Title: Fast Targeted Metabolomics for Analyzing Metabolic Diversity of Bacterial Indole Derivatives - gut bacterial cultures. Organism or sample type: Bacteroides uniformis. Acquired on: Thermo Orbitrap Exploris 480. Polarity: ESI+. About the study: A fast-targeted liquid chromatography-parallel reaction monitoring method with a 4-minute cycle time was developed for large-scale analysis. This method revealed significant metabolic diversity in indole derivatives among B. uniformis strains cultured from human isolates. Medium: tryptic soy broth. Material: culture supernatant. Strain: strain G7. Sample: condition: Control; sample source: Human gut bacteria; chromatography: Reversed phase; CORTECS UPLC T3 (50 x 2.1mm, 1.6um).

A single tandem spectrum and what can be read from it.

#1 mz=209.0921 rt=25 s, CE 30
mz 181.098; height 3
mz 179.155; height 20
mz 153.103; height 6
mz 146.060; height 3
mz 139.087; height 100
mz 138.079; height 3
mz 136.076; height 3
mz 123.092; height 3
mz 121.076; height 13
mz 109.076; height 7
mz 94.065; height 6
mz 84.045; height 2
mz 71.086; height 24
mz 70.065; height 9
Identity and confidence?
C10H13N2O3+; most likely C10H12N2O3 as [M+H]+. No structure assigned. Confidence 0.83.
Chance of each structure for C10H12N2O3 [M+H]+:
  Kynurenine, Nc1ccccc1C(=O)CC(N)C(=O)O, p=0.49
  something else, p=0.51
Peak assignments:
  70.065 C4H8N+
  94.065 C6H8N+
  109.076 C6H9N2+
  121.076 C7H9N2+ (loss of C3H4O3)
  139.087 C7H11N2O+ (loss of C3H2O2)
  153.103 C8H13N2O+ (loss of C2O2)
